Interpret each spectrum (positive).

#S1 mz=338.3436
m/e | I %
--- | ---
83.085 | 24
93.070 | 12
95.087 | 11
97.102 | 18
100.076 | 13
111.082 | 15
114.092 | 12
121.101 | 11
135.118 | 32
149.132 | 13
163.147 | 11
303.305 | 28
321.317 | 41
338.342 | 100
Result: C22H44NO+; most likely C22H43NO as [M+H]+. No structure assigned. Retention 5.3 min.
Peak formulas, by exact mass: m/z 338.342 C22H44NO+ precursor | m/z 321.317 C22H41O+ (NH3 lost) | m/z 303.305 C22H39+ (H2O + NH3 lost) | m/z 163.147 C12H19+ | m/z 149.132 C11H17+ | m/z 135.118 C10H15+ | m/z 121.101 C9H13+ | m/z 114.092 C6H12NO+ | m/z 111.082 C7H11O+ | m/z 100.076 C5H10NO+ | m/z 97.102 C7H13+ | m/z 95.087 C7H11+ | m/z 93.070 C7H9+ | m/z 83.085 C6H11+

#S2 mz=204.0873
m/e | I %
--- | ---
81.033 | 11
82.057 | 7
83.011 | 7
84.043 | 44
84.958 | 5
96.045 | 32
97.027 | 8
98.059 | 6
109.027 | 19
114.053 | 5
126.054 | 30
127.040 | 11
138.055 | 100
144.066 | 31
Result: The ion is C8H14NO5+. Retention 3.4 min.
Ranked candidates for C8H15NO6 [M+H-H2O]+: N-acetylglucosamine, CC(=O)NC1C(O)OC(CO)C(O)C1O (6%) | N-Acetyl-D-Mannosamine, CC(=O)NC(C=O)C(O)C(O)C(O)CO (4%) | not listed (90%)
Peak formulas, by exact mass: m/z 144.066 C6H10NO3+ (C2H4O2 lost) | m/z 138.055 C7H8NO2+ (CH6O3 lost) | m/z 127.040 C6H7O3+ (C2H7NO2 lost) | m/z 126.054 C6H8NO2+ (C2H6O3 lost) | m/z 114.053 C5H8NO2+ (C3H6O3 lost) | m/z 109.027 C6H5O2+ (C2H9NO3 lost) | m/z 98.059 C5H8NO+ | m/z 97.027 C5H5O2+ | m/z 96.045 C5H6NO+ | m/z 84.043 C4H6NO+ | m/z 83.011 C4H3O2+ | m/z 81.033 C5H5O+

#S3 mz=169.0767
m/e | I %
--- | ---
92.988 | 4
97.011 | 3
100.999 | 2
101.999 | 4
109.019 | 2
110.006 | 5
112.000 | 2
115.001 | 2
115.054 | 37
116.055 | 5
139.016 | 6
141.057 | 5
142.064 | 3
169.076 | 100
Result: C11H9N2+; most likely C11H8N2 as [M+H]+. No structure assigned. Retention 2.2 min.
Ranked candidates for C11H8N2 [M+H]+: Norharman, c1ccc2c(c1)[nH]c1cnccc12 (10%) | Carboline, c1ccc2c(c1)[nH]c1ncccc12 (9%) | c1c[nH]c2cc3ccncc3c-2c1 (3%) | not listed (78%)
Peak formulas, by exact mass: m/z 169.076 C11H9N2+ precursor | m/z 142.064 C10H8N+ (HCN lost) | m/z 115.054 C9H7+ (C2H2N2 lost)

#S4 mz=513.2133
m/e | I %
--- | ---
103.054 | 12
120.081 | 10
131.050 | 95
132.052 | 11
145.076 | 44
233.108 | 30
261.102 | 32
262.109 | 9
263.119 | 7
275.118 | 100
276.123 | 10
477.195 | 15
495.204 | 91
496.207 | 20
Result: C29H29N4O5+; most likely C29H28N4O5 as [M+H]+. No structure assigned. Retention 4.3 min.
Peak formulas, by exact mass: m/z 495.204 C29H27N4O4+ (H2O lost) | m/z 477.195 C29H25N4O3+ (2 H2O lost) | m/z 275.118 C18H15N2O+ | m/z 263.119 C17H15N2O+ | m/z 261.102 C17H13N2O+ | m/z 233.108 C16H13N2+ | m/z 145.076 C9H9N2+ | m/z 131.050 C9H7O+ | m/z 120.081 C8H10N+ | m/z 103.054 C8H7+

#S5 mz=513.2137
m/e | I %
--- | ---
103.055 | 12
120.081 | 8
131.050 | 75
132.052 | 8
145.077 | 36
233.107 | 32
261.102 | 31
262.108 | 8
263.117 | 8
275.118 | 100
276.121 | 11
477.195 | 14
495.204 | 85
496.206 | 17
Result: C29H29N4O5+; most likely C29H28N4O5 as [M+H]+. No structure assigned. Likely class: Carboxylic acids and derivatives. Retention 3.7 min.
Peak formulas, by exact mass: m/z 495.204 C29H27N4O4+ (H2O lost) | m/z 477.195 C29H25N4O3+ (2 H2O lost) | m/z 275.118 C18H15N2O+ | m/z 261.102 C17H13N2O+ | m/z 233.107 C16H13N2+ | m/z 145.077 C9H9N2+ | m/z 131.050 C9H7O+ | m/z 120.081 C8H10N+ | m/z 103.055 C8H7+

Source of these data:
MS platform: Maxis II HD Bruker q-TOF
Run details: run type: standard
Data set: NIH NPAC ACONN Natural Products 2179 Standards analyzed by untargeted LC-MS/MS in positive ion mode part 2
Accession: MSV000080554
